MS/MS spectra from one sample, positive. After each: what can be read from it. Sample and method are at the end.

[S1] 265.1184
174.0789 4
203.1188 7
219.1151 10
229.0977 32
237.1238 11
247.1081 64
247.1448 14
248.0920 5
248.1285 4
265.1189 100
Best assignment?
Composition C13H17N2O4+; not identified further. Observed at 175 s.
Peak assignments: m/z 203.1188 C12H15N2O+ loss of CH2O3 | m/z 229.0977 C13H13N2O2+ loss of 2 H2O | m/z 237.1238 C12H17N2O3+ loss of CO | m/z 247.1081 C13H15N2O3+ loss of H2O | m/z 248.0920 C13H14NO4+ loss of NH3 | m/z 265.1189 C13H17N2O4+ (precursor)

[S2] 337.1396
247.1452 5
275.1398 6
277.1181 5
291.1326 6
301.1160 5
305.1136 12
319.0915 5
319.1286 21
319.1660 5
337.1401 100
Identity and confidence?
Composition C16H21N2O6+; not identified further. Observed at 176 s.
Peak assignments: m/z 247.1452 C14H19N2O2+ loss of C2H2O4 | m/z 275.1398 C15H19N2O3+ loss of CH2O3 | m/z 277.1181 C14H17N2O4+ loss of C2H4O2 | m/z 305.1136 C15H17N2O5+ loss of CH4O | m/z 319.1286 C16H19N2O5+ loss of H2O | m/z 337.1401 C16H21N2O6+ (precursor)

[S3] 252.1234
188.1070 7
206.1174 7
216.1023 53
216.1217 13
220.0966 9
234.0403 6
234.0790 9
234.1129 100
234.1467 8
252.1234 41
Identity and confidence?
C13H18NO4+; most likely C13H17NO4 as [M+H]+. No structure assigned. Observed at 177 s.
Peak assignments: m/z 188.1070 C12H14NO+ loss of CH2O2 + H2O | m/z 206.1174 C12H16NO2+ loss of CH2O2 | m/z 216.1023 C13H14NO2+ loss of 2 H2O | m/z 220.0966 C12H14NO3+ loss of CH4O | m/z 234.1129 C13H16NO3+ loss of H2O | m/z 252.1234 C13H18NO4+ (precursor)

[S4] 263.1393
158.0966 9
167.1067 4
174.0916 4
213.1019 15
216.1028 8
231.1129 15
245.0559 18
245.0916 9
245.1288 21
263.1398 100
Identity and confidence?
Composition C14H19N2O3+; not identified further. Observed at 178 s.
Peak assignments: m/z 158.0966 C11H12N+ | m/z 167.1067 C10H15O2+ loss of C4H4N2O | m/z 174.0916 C11H12NO+ loss of C3H7NO2 | m/z 213.1019 C13H13N2O+ loss of CH6O2 | m/z 216.1028 C13H14NO2+ loss of CH5NO | m/z 231.1129 C13H15N2O2+ loss of CH4O | m/z 245.1288 C14H17N2O2+ loss of H2O | m/z 263.1398 C14H19N2O3+ (precursor)

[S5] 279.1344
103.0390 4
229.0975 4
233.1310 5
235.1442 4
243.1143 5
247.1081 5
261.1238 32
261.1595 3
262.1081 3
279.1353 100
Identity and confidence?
Composition C14H19N2O4+; not identified further. Observed at 179 s.
Peak assignments: m/z 103.0390 C4H7O3+ | m/z 229.0975 C13H13N2O2+ loss of CH6O2 | m/z 235.1442 C13H19N2O2+ loss of CO2 | m/z 247.1081 C13H15N2O3+ loss of CH4O | m/z 261.1238 C14H17N2O3+ loss of H2O | m/z 262.1081 C14H16NO4+ loss of NH3 | m/z 279.1353 C14H19N2O4+ (precursor)

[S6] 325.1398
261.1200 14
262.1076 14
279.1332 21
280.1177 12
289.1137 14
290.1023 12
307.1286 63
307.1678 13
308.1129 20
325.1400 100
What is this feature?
Composition C15H21N2O6+; not identified further. Observed at 179 s.
Peak assignments: m/z 262.1076 C14H16NO4+ loss of CH5NO2 | m/z 279.1332 C14H19N2O4+ loss of CH2O2 | m/z 280.1177 C14H18NO5+ loss of CH3NO | m/z 290.1023 C15H16NO5+ loss of H2O + NH3 | m/z 307.1286 C15H19N2O5+ loss of H2O | m/z 308.1129 C15H18NO6+ loss of NH3 | m/z 325.1400 C15H21N2O6+ (precursor)

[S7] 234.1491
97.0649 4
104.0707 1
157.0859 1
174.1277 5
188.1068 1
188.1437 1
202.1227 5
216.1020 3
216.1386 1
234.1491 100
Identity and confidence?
Composition C14H20NO2+; not identified further. Observed at 179 s.
Peak assignments: m/z 97.0649 C6H9O+ | m/z 104.0707 C4H10NO2+ | m/z 174.1277 C12H16N+ loss of C2H4O2 | m/z 188.1068 C12H14NO+ loss of C2H6O | m/z 188.1437 C13H18N+ loss of CH2O2 | m/z 202.1227 C13H16NO+ loss of CH4O | m/z 216.1386 C14H18NO+ loss of H2O | m/z 234.1491 C14H20NO2+ (precursor)

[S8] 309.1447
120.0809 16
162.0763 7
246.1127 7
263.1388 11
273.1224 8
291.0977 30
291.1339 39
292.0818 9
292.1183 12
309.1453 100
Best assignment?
Composition C15H21N2O5+; not identified further. Observed at 180 s.
Peak assignments: m/z 120.0809 C8H10N+ | m/z 162.0763 C6H12NO4+ | m/z 246.1127 C14H16NO3+ loss of CH5NO2 | m/z 263.1388 C14H19N2O3+ loss of CH2O2 | m/z 291.1339 C15H19N2O4+ loss of H2O | m/z 292.1183 C15H18NO5+ loss of NH3 | m/z 309.1453 C15H21N2O5+ (precursor)

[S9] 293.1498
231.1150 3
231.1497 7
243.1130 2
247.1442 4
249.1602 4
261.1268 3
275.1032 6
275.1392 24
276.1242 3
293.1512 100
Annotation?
Composition C15H21N2O4+; not identified further. Observed at 181 s.
Peak assignments: m/z 231.1497 C14H19N2O+ loss of CH2O3 | m/z 243.1130 C14H15N2O2+ loss of CH6O2 | m/z 247.1442 C14H19N2O2+ loss of CH2O2 | m/z 249.1602 C14H21N2O2+ loss of CO2 | m/z 275.1392 C15H19N2O3+ loss of H2O | m/z 276.1242 C15H18NO4+ loss of NH3 | m/z 293.1512 C15H21N2O4+ (precursor)

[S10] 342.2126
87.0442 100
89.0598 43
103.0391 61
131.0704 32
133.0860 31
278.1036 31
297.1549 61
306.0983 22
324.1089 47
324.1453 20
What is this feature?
C14H32NO8+; most likely C14H28O8 as [M+NH4]+. No structure assigned. Observed at 181 s.
Peak assignments: m/z 87.0442 C4H7O2+ | m/z 89.0598 C4H9O2+ | m/z 103.0391 C4H7O3+ | m/z 131.0704 C6H11O3+ | m/z 133.0860 C6H13O3+ | m/z 297.1549 C12H25O8+ loss of C2H7N

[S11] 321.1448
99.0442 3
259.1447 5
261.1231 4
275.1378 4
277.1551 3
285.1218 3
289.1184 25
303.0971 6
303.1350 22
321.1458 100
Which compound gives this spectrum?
Composition C16H21N2O5+; not identified further. Observed at 183 s.
Peak assignments: m/z 99.0442 C5H7O2+ | m/z 259.1447 C15H19N2O2+ loss of CH2O3 | m/z 261.1231 C14H17N2O3+ loss of C2H4O2 | m/z 277.1551 C15H21N2O3+ loss of CO2 | m/z 289.1184 C15H17N2O4+ loss of CH4O | m/z 303.1350 C16H19N2O4+ loss of H2O | m/z 321.1458 C16H21N2O5+ (precursor)

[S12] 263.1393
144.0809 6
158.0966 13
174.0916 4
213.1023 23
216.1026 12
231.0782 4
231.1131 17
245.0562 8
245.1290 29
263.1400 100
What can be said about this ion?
Composition C14H19N2O3+; not identified further. Observed at 183 s.
Peak assignments: m/z 144.0809 C10H10N+ | m/z 158.0966 C11H12N+ | m/z 174.0916 C11H12NO+ loss of C3H7NO2 | m/z 213.1023 C13H13N2O+ loss of CH6O2 | m/z 216.1026 C13H14NO2+ loss of CH5NO | m/z 231.1131 C13H15N2O2+ loss of CH4O | m/z 245.1290 C14H17N2O2+ loss of H2O | m/z 263.1400 C14H19N2O3+ (precursor)

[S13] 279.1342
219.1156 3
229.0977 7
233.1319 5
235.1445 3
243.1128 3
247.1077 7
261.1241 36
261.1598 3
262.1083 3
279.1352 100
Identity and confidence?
Composition C14H19N2O4+; not identified further. Observed at 185 s.
Peak assignments: m/z 229.0977 C13H13N2O2+ loss of CH6O2 | m/z 235.1445 C13H19N2O2+ loss of CO2 | m/z 243.1128 C14H15N2O2+ loss of 2 H2O | m/z 247.1077 C13H15N2O3+ loss of CH4O | m/z 261.1241 C14H17N2O3+ loss of H2O | m/z 262.1083 C14H16NO4+ loss of NH3 | m/z 279.1352 C14H19N2O4+ (precursor)

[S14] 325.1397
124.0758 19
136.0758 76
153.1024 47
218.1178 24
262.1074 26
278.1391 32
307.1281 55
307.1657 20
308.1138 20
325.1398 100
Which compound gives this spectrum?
Composition C15H21N2O6+; not identified further. Observed at 185 s.
Peak assignments: m/z 124.0758 C7H10NO+ | m/z 136.0758 C8H10NO+ | m/z 153.1024 C8H13N2O+ | m/z 218.1178 C13H16NO2+ | m/z 262.1074 C14H16NO4+ loss of CH5NO2 | m/z 307.1281 C15H19N2O5+ loss of H2O | m/z 308.1138 C15H18NO6+ loss of NH3 | m/z 325.1398 C15H21N2O6+ (precursor)

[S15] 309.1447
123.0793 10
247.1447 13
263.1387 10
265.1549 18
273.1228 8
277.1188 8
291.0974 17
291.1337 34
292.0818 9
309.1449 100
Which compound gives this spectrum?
Composition C15H21N2O5+; not identified further. Observed at 186 s.
Peak assignments: m/z 247.1447 C14H19N2O2+ loss of CH2O3 | m/z 263.1387 C14H19N2O3+ loss of CH2O2 | m/z 265.1549 C14H21N2O3+ loss of CO2 | m/z 273.1228 C15H17N2O3+ loss of 2 H2O | m/z 277.1188 C14H17N2O4+ loss of CH4O | m/z 291.1337 C15H19N2O4+ loss of H2O | m/z 309.1449 C15H21N2O5+ (precursor)

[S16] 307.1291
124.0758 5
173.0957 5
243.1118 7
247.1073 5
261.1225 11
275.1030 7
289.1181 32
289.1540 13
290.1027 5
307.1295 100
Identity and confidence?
Composition C15H19N2O5+; not identified further. Observed at 187 s.
Peak assignments: m/z 124.0758 C7H10NO+ | m/z 173.0957 C12H13O+ | m/z 247.1073 C13H15N2O3+ loss of C2H4O2 | m/z 275.1030 C14H15N2O4+ loss of CH4O | m/z 289.1181 C15H17N2O4+ loss of H2O | m/z 290.1027 C15H16NO5+ loss of NH3 | m/z 307.1295 C15H19N2O5+ (precursor)

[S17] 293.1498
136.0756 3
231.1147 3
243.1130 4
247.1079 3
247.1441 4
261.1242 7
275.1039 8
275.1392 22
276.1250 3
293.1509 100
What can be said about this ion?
Composition C15H21N2O4+; not identified further. Observed at 187 s.
Peak assignments: m/z 136.0756 C8H10NO+ | m/z 243.1130 C14H15N2O2+ loss of CH6O2 | m/z 247.1079 C13H15N2O3+ loss of C2H6O | m/z 247.1441 C14H19N2O2+ loss of CH2O2 | m/z 261.1242 C14H17N2O3+ loss of CH4O | m/z 275.1392 C15H19N2O3+ loss of H2O | m/z 293.1509 C15H21N2O4+ (precursor)

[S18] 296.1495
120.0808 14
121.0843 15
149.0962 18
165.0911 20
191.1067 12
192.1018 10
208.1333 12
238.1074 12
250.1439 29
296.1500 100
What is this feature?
C15H22NO5+; most likely C15H21NO5 as [M+H]+. No structure assigned. Observed at 188 s.
Peak assignments: m/z 120.0808 C8H10N+ | m/z 149.0962 C10H13O+ | m/z 165.0911 C10H13O2+ | m/z 191.1067 C12H15O2+ | m/z 192.1018 C11H14NO2+ | m/z 208.1333 C12H18NO2+ loss of C3H4O3 | m/z 238.1074 C12H16NO4+ loss of C3H6O | m/z 250.1439 C14H20NO3+ loss of CH2O2 | m/z 296.1500 C15H22NO5+ (precursor)

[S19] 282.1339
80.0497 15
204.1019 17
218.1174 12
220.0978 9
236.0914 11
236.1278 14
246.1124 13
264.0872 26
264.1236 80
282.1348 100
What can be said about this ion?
C14H20NO5+; most likely C14H19NO5 as [M+H]+. No structure assigned. Observed at 190 s.
Peak assignments: m/z 80.0497 C5H6N+ | m/z 204.1019 C12H14NO2+ loss of C2H6O3 | m/z 218.1174 C13H16NO2+ loss of CH2O2 + H2O | m/z 220.0978 C12H14NO3+ loss of C2H6O2 | m/z 236.0914 C12H14NO4+ loss of C2H6O | m/z 236.1278 C13H18NO3+ loss of CH2O2 | m/z 246.1124 C14H16NO3+ loss of 2 H2O | m/z 264.1236 C14H18NO4+ loss of H2O | m/z 282.1348 C14H20NO5+ (precursor)

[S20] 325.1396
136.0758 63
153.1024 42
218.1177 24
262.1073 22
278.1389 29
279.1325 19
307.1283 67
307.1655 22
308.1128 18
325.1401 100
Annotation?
Composition C15H21N2O6+; not identified further. Observed at 191 s.
Peak assignments: m/z 136.0758 C8H10NO+ | m/z 153.1024 C8H13N2O+ | m/z 218.1177 C13H16NO2+ | m/z 262.1073 C14H16NO4+ loss of CH5NO2 | m/z 307.1283 C15H19N2O5+ loss of H2O | m/z 308.1128 C15H18NO6+ loss of NH3 | m/z 325.1401 C15H21N2O6+ (precursor)

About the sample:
Source given for the study: environmental samples
MS platform: Q Exactive
Material: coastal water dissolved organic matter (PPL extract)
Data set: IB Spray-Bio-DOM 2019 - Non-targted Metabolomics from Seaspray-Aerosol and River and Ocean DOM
